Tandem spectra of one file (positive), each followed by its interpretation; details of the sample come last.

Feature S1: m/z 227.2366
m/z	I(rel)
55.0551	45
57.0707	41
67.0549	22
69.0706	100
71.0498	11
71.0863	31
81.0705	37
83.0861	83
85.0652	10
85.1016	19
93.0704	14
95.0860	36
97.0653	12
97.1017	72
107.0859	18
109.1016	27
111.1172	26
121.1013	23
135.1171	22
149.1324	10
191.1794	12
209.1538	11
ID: Likely formula C15H30O ([M+H]+, ion C15H31O+). Elutes at 0.1 min.
Peak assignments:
  111.1172 C8H15+
  109.1016 C8H13+
  97.1017 C7H13+
  95.0860 C7H11+
  85.1016 C6H13+
  85.0652 C5H9O+
  83.0861 C6H11+
  81.0705 C6H9+
  71.0863 C5H11+
  71.0498 C4H7O+
  69.0706 C5H9+
  67.0549 C5H7+
  57.0707 C4H9+
  55.0551 C4H7+

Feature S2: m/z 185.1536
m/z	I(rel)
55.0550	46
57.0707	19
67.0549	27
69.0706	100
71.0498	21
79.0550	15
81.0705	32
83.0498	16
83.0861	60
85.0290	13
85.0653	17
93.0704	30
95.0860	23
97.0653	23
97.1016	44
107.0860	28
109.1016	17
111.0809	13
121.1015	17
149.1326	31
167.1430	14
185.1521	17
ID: Ion formula C11H21O2+; adduct and structure open. Elutes at 0.1 min.
Peak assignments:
  167.1430 C11H19O+ (loss of H2O)
  149.1326 C11H17+ (loss of 2 H2O)
  121.1015 C9H13+ (loss of C2H8O2)
  111.0809 C7H11O+ (loss of C4H10O)
  109.1016 C8H13+ (loss of C3H8O2)
  107.0860 C8H11+ (loss of C3H10O2)
  97.1016 C7H13+ (loss of C4H8O2)
  97.0653 C6H9O+ (loss of C5H12O)
  95.0860 C7H11+ (loss of C4H10O2)
  93.0704 C7H9+ (loss of C4H12O2)
  85.0653 C5H9O+
  85.0290 C4H5O2+
  83.0861 C6H11+
  83.0498 C5H7O+
  81.0705 C6H9+
  79.0550 C6H7+
  71.0498 C4H7O+
  69.0706 C5H9+
  67.0549 C5H7+
  57.0707 C4H9+
  55.0550 C4H7+

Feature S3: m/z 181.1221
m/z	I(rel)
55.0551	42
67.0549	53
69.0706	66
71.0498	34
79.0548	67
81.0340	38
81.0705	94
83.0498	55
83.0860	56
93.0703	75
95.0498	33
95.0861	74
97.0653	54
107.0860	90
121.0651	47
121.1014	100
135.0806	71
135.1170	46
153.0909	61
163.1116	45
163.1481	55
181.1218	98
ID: Ion formula C11H17O2+; adduct and structure open. Elutes at 0.1 min.
Peak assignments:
  181.1218 C11H17O2+ precursor
  163.1116 C11H15O+ (loss of H2O)
  153.0909 C9H13O2+ (loss of C2H4)
  135.1170 C10H15+ (loss of CH2O2)
  135.0806 C9H11O+ (loss of C2H6O)
  121.1014 C9H13+ (loss of C2H4O2)
  121.0651 C8H9O+ (loss of C3H8O)
  107.0860 C8H11+ (loss of C3H6O2)
  97.0653 C6H9O+ (loss of C5H8O)
  95.0861 C7H11+ (loss of C4H6O2)
  95.0498 C6H7O+ (loss of C5H10O)
  93.0703 C7H9+ (loss of C4H8O2)
  83.0860 C6H11+ (loss of C5H6O2)
  83.0498 C5H7O+ (loss of C6H10O)
  81.0705 C6H9+
  81.0340 C5H5O+
  79.0548 C6H7+
  71.0498 C4H7O+
  69.0706 C5H9+
  67.0549 C5H7+
  55.0551 C4H7+

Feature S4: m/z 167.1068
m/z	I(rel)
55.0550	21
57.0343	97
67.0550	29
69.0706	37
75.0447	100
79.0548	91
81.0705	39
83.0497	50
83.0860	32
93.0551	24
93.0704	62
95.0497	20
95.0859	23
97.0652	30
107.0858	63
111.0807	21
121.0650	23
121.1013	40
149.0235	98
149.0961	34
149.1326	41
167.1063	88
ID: Ion formula C10H15O2+; adduct and structure open. Elutes at 0.1 min.
Peak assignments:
  167.1063 C10H15O2+ precursor
  149.0961 C10H13O+ (loss of H2O)
  121.1013 C9H13+ (loss of CH2O2)
  121.0650 C8H9O+ (loss of C2H6O)
  111.0807 C7H11O+ (loss of C3H4O)
  107.0858 C8H11+ (loss of C2H4O2)
  97.0652 C6H9O+ (loss of C4H6O)
  95.0859 C7H11+ (loss of C3H4O2)
  95.0497 C6H7O+ (loss of C4H8O)
  93.0704 C7H9+ (loss of C3H6O2)
  83.0860 C6H11+ (loss of C4H4O2)
  83.0497 C5H7O+ (loss of C5H8O)
  81.0705 C6H9+ (loss of C4H6O2)
  79.0548 C6H7+ (loss of C4H8O2)
  75.0447 C3H7O2+ (loss of C7H8)
  69.0706 C5H9+ (loss of C5H6O2)
  67.0550 C5H7+
  57.0343 C3H5O+
  55.0550 C4H7+

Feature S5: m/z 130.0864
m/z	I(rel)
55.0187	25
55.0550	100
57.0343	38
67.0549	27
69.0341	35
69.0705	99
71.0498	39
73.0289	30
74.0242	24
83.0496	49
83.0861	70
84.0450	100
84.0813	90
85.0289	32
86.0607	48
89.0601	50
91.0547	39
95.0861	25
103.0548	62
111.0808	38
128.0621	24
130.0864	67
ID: Ion formula C6H12NO2+; adduct and structure open. Elutes at 0.1 min.
Peak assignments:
  130.0864 C6H12NO2+ precursor
  89.0601 C4H9O2+ (loss of C2H3N)
  86.0607 C4H8NO+ (loss of C2H4O)
  85.0289 C4H5O2+ (loss of C2H7N)
  84.0813 C5H10N+ (loss of CH2O2)
  84.0450 C4H6NO+ (loss of C2H6O)
  83.0496 C5H7O+ (loss of CH5NO)
  74.0242 C2H4NO2+ (loss of C4H8)
  73.0289 C3H5O2+ (loss of C3H7N)
  71.0498 C4H7O+ (loss of C2H5NO)
  69.0705 C5H9+ (loss of CH3NO2)
  69.0341 C4H5O+ (loss of C2H7NO)
  67.0549 C5H7+ (loss of CH5NO2)
  57.0343 C3H5O+ (loss of C3H7NO)
  55.0550 C4H7+ (loss of C2H5NO2)
  55.0187 C3H3O+ (loss of C3H9NO)

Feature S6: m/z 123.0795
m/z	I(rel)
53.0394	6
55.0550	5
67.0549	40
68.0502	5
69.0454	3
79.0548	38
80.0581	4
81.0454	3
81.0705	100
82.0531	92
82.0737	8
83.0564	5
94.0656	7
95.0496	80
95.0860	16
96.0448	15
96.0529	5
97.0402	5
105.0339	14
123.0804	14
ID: Ion formula C8H11O+; adduct and structure open. Elutes at 0.2 min.
Peak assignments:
  123.0804 C8H11O+ precursor
  95.0860 C7H11+ (loss of CO)
  95.0496 C6H7O+ (loss of C2H4)
  81.0705 C6H9+ (loss of C2H2O)
  79.0548 C6H7+ (loss of C2H4O)
  67.0549 C5H7+ (loss of C3H4O)
  55.0550 C4H7+ (loss of C4H4O)
  53.0394 C4H5+ (loss of C4H6O)

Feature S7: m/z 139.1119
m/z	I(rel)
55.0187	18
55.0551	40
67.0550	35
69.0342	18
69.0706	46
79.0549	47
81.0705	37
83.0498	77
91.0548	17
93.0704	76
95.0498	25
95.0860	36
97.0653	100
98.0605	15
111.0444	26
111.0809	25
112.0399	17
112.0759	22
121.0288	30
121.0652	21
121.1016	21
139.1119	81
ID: Formula only (level 4): ion C9H15O+; adduct uncertain. Elutes at 0.2 min.
Peak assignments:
  139.1119 C9H15O+ precursor
  121.1016 C9H13+ (loss of H2O)
  111.0809 C7H11O+ (loss of C2H4)
  97.0653 C6H9O+ (loss of C3H6)
  95.0860 C7H11+ (loss of C2H4O)
  95.0498 C6H7O+ (loss of C3H8)
  93.0704 C7H9+ (loss of C2H6O)
  91.0548 C7H7+ (loss of C2H8O)
  83.0498 C5H7O+ (loss of C4H8)
  81.0705 C6H9+ (loss of C3H6O)
  79.0549 C6H7+ (loss of C3H8O)
  69.0706 C5H9+ (loss of C4H6O)
  69.0342 C4H5O+ (loss of C5H10)
  67.0550 C5H7+ (loss of C4H8O)
  55.0551 C4H7+ (loss of C5H8O)
  55.0187 C3H3O+ (loss of C6H12)

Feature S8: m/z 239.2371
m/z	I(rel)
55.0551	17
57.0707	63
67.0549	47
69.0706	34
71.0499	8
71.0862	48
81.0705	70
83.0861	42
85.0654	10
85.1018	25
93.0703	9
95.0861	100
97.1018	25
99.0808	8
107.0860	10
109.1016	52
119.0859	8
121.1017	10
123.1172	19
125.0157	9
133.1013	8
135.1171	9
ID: Ion formula C16H31O+; adduct and structure open. Class: Fatty Acyls. Elutes at 0.2 min.
Peak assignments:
  123.1172 C9H15+
  121.1017 C9H13+
  109.1016 C8H13+
  107.0860 C8H11+
  99.0808 C6H11O+
  97.1018 C7H13+
  95.0861 C7H11+
  93.0703 C7H9+
  85.1018 C6H13+
  85.0654 C5H9O+
  83.0861 C6H11+
  81.0705 C6H9+
  71.0862 C5H11+
  71.0499 C4H7O+
  69.0706 C5H9+
  67.0549 C5H7+
  57.0707 C4H9+
  55.0551 C4H7+

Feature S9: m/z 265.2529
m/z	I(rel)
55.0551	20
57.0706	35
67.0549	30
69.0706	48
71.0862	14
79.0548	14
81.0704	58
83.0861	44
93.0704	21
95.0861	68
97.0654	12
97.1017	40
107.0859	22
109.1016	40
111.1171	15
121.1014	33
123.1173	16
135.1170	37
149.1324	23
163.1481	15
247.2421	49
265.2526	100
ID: Ion formula C18H33O+; adduct and structure open. Class: Fatty Acyls. Elutes at 0.2 min.
Peak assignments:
  265.2526 C18H33O+ precursor
  247.2421 C18H31+ (loss of H2O)
  163.1481 C12H19+
  149.1324 C11H17+
  135.1170 C10H15+
  123.1173 C9H15+
  121.1014 C9H13+
  111.1171 C8H15+
  109.1016 C8H13+
  107.0859 C8H11+
  97.1017 C7H13+
  97.0654 C6H9O+
  95.0861 C7H11+
  93.0704 C7H9+
  83.0861 C6H11+
  81.0704 C6H9+
  79.0548 C6H7+
  71.0862 C5H11+
  69.0706 C5H9+
  67.0549 C5H7+
  57.0706 C4H9+
  55.0551 C4H7+

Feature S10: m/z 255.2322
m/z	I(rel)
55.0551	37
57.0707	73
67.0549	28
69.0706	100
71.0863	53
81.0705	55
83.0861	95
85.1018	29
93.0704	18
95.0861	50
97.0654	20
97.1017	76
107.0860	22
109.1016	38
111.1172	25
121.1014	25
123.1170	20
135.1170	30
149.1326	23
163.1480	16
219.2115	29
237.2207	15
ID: Ion formula C16H31O2+; adduct and structure open. Class: Fatty Acyls. Elutes at 0.2 min.
Peak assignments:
  219.2115 C16H27+ (loss of 2 H2O)
  135.1170 C10H15+
  123.1170 C9H15+
  121.1014 C9H13+
  111.1172 C8H15+
  109.1016 C8H13+
  107.0860 C8H11+
  97.1017 C7H13+
  97.0654 C6H9O+
  95.0861 C7H11+
  93.0704 C7H9+
  85.1018 C6H13+
  83.0861 C6H11+
  81.0705 C6H9+
  71.0863 C5H11+
  69.0706 C5H9+
  67.0549 C5H7+
  57.0707 C4H9+
  55.0551 C4H7+

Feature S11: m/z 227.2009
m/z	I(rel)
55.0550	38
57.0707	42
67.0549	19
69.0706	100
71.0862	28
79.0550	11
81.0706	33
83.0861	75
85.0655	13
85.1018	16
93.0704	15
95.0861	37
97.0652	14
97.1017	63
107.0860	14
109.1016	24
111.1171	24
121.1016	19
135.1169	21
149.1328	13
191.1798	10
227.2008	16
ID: Ion formula C14H27O2+; adduct and structure open. Class: Fatty Acyls. Elutes at 0.2 min.
Peak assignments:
  227.2008 C14H27O2+ precursor
  191.1798 C14H23+ (loss of 2 H2O)
  149.1328 C11H17+ (loss of C3H10O2)
  121.1016 C9H13+
  111.1171 C8H15+
  109.1016 C8H13+
  107.0860 C8H11+
  97.1017 C7H13+
  97.0652 C6H9O+
  95.0861 C7H11+
  93.0704 C7H9+
  85.1018 C6H13+
  85.0655 C5H9O+
  83.0861 C6H11+
  81.0706 C6H9+
  79.0550 C6H7+
  71.0862 C5H11+
  69.0706 C5H9+
  67.0549 C5H7+
  57.0707 C4H9+
  55.0550 C4H7+

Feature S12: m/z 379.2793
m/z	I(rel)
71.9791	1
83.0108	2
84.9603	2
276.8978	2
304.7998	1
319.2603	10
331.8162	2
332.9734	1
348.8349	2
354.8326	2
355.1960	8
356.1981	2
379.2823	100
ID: No confident match or formula. Elutes at 1.4 min.

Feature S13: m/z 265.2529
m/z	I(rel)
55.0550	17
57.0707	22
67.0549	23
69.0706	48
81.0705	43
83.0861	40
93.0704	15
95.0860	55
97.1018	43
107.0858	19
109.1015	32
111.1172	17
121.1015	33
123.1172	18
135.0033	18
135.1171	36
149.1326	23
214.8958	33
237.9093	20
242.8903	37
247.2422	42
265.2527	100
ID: Ion formula C18H33O+; adduct and structure open. Class: Fatty Acyls. Elutes at 2.6 min.
Peak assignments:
  265.2527 C18H33O+ precursor
  247.2422 C18H31+ (loss of H2O)
  149.1326 C11H17+
  135.1171 C10H15+
  123.1172 C9H15+
  121.1015 C9H13+
  111.1172 C8H15+
  109.1015 C8H13+
  107.0858 C8H11+
  97.1018 C7H13+
  95.0860 C7H11+
  93.0704 C7H9+
  83.0861 C6H11+
  81.0705 C6H9+
  69.0706 C5H9+
  67.0549 C5H7+
  57.0707 C4H9+
  55.0550 C4H7+

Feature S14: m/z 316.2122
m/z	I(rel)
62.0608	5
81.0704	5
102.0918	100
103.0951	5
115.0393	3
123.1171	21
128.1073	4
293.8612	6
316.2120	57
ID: Likely formula C16H29NO5 ([M+H]+, ion C16H30NO5+). Class: Fatty Acyls. Elutes at 2.7 min.
Ranked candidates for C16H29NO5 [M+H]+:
  0.11 COC(=O)CCC(=O)OCCN1C(C)(C)CC(O)CC1(C)C
  0.03 CC1(C)CC(OC(=O)CCCC(=O)O)CC(C)(C)N1CCO (in silico)
  0.03 COC(=O)CCC(=O)OC1CC(C)(C)N(CCO)C(C)(C)C1 (in silico)
  0.83 other
Peak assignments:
  316.2120 C16H30NO5+ precursor
  123.1171 C9H15+
  102.0918 C5H12NO+
  81.0704 C6H9+
  62.0608 C2H8NO+

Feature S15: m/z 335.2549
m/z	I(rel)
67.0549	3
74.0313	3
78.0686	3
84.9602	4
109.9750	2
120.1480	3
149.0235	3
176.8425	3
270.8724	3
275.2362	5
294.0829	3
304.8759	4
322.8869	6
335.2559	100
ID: Unassigned. Elutes at 2.7 min.

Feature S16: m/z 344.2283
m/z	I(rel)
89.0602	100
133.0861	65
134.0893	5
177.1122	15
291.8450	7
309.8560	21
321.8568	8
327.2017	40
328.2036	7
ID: Best structure, with high confidence: heptaethylene glycol, OCCOCCOCCOCCOCCOCCOCCO (C14H30O8, [M+NH4]+). Class: Organooxygen compounds. Elutes at 2.8 min.
Ranked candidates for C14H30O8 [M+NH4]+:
  0.93 heptaethylene glycol, OCCOCCOCCOCCOCCOCCOCCO
  0.07 other
Peak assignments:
  327.2017 C14H31O8+ (loss of NH3)
  177.1122 C8H17O4+ from *CCOCCOCCOCCO
  133.0861 C6H13O3+ from *CCOCCOCCO
  89.0602 C4H9O2+ from *CCOCCO

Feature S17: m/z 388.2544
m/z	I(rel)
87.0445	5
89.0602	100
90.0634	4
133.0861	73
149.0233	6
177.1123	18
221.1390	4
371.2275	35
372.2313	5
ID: Best structure, with high confidence: Octaethylene glycol, OCCOCCOCCOCCOCCOCCOCCOCCO (C16H34O9, [M+NH4]+). Class: Organooxygen compounds. Elutes at 3.0 min.
Ranked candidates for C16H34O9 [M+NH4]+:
  0.90 Octaethylene glycol, OCCOCCOCCOCCOCCOCCOCCOCCO
  0.10 other
Peak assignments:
  371.2275 C16H35O9+ (loss of NH3)
  177.1123 C8H17O4+ from *CCOCCOCCOCCO
  149.0233 C8H5O3+
  133.0861 C6H13O3+ from *CCOCCOCCO
  89.0602 C4H9O2+ from *CCOCCO
  87.0445 C4H7O2+

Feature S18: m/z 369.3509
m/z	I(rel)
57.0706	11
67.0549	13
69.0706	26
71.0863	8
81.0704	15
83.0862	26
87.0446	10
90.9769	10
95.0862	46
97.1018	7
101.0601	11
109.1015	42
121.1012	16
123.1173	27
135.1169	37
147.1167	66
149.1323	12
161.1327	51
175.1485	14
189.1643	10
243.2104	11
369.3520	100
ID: Ion formula C27H45+; adduct and structure open. Class: Steroids and steroid derivatives. Elutes at 3.1 min.
Peak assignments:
  369.3520 C27H45+ precursor
  189.1643 C14H21+
  175.1485 C13H19+
  161.1327 C12H17+
  149.1323 C11H17+
  147.1167 C11H15+
  135.1169 C10H15+
  123.1173 C9H15+
  121.1012 C9H13+
  109.1015 C8H13+
  97.1018 C7H13+
  95.0862 C7H11+
  83.0862 C6H11+
  81.0704 C6H9+
  71.0863 C5H11+
  69.0706 C5H9+
  67.0549 C5H7+
  57.0706 C4H9+

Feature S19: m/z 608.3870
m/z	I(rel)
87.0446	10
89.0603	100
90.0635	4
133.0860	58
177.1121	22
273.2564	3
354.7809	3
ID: Best structure, with high confidence: HO-PEG13-OH, OCCOCCOCCOCCOCCOCCOCCOCCOCCOCCOCCOCCOCCO (C26H54O14, [M+NH4]+). Class: Organooxygen compounds. Elutes at 3.6 min.
Ranked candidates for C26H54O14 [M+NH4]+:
  0.96 HO-PEG13-OH, OCCOCCOCCOCCOCCOCCOCCOCCOCCOCCOCCOCCOCCO
  0.04 other
Peak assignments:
  177.1121 C8H17O4+ from *CCOCCOCCOCCO
  133.0860 C6H13O3+ from *CCOCCOCCO
  89.0603 C4H9O2+ from *CCOCCO
  87.0446 C4H7O2+

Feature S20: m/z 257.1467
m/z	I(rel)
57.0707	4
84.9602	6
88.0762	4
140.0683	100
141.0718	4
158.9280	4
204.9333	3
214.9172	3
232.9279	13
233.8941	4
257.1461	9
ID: Ion formula C10H22N2NaO4+; adduct and structure open. Elutes at 3.6 min.
Peak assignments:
  257.1461 C10H22N2NaO4+ precursor
  140.0683 C5H11NNaO2+
  88.0762 C4H10NO+

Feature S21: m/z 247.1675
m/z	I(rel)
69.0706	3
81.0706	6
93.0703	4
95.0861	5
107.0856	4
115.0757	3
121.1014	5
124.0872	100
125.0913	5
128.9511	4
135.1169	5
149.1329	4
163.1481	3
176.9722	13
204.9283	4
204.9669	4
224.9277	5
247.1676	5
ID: Ion formula C12H19N6+; adduct and structure open. Elutes at 4.1 min.
Peak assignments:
  247.1676 C12H19N6+ precursor
  124.0872 C6H10N3+
  95.0861 C7H11+
  81.0706 C6H9+

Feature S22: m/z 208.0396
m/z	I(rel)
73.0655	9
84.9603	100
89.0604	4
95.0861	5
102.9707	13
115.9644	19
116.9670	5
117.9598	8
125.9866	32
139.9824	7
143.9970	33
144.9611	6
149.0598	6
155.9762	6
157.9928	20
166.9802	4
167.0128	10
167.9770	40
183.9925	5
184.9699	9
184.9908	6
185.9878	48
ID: Unknown. Elutes at 4.5 min.

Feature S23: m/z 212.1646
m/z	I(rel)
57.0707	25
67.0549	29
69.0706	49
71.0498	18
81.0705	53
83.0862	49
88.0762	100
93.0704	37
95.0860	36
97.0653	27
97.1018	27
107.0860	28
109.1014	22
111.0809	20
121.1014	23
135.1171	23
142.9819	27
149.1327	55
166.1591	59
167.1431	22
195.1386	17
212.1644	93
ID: Ion formula C12H22NO2+; adduct and structure open. Elutes at 4.5 min.
Peak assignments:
  212.1644 C12H22NO2+ precursor
  195.1386 C12H19O2+ (loss of NH3)
  167.1431 C11H19O+ (loss of CH3NO)
  166.1591 C11H20N+ (loss of CH2O2)
  149.1327 C11H17+ (loss of CH5NO2)
  135.1171 C10H15+ (loss of C2H7NO2)
  121.1014 C9H13+ (loss of C3H9NO2)
  111.0809 C7H11O+
  109.1014 C8H13+
  107.0860 C8H11+
  97.1018 C7H13+
  97.0653 C6H9O+
  95.0860 C7H11+
  93.0704 C7H9+
  88.0762 C4H10NO+
  83.0862 C6H11+
  81.0705 C6H9+
  71.0498 C4H7O+
  69.0706 C5H9+
  67.0549 C5H7+
  57.0707 C4H9+

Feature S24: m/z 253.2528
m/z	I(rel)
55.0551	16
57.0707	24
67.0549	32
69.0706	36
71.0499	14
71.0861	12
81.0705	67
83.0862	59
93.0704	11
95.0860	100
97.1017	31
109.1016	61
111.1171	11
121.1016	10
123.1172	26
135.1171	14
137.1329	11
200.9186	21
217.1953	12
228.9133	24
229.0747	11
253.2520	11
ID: Likely formula C17H32O ([M+H]+, ion C17H33O+). Elutes at 4.6 min.
Peak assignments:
  253.2520 C17H33O+ precursor
  137.1329 C10H17+
  135.1171 C10H15+
  123.1172 C9H15+
  121.1016 C9H13+
  111.1171 C8H15+
  109.1016 C8H13+
  97.1017 C7H13+
  95.0860 C7H11+
  93.0704 C7H9+
  83.0862 C6H11+
  81.0705 C6H9+
  71.0861 C5H11+
  71.0499 C4H7O+
  69.0706 C5H9+
  67.0549 C5H7+
  57.0707 C4H9+
  55.0551 C4H7+

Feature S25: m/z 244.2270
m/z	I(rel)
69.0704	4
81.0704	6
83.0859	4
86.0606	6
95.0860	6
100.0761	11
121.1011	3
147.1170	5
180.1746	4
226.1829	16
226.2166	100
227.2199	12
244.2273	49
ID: Likely formula C14H29NO2 ([M+H]+, ion C14H30NO2+). Elutes at 4.8 min.
Peak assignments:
  244.2273 C14H30NO2+ precursor
  226.2166 C14H28NO+ (loss of H2O)
  180.1746 C12H22N+ (loss of C2H8O2)
  100.0761 C5H10NO+
  95.0860 C7H11+
  86.0606 C4H8NO+
  81.0704 C6H9+

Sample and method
Instrument: Q Exactive
Method: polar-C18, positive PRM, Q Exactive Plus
Run type: blank
Data set: Massive UTEP BB Pos PRM 04192019
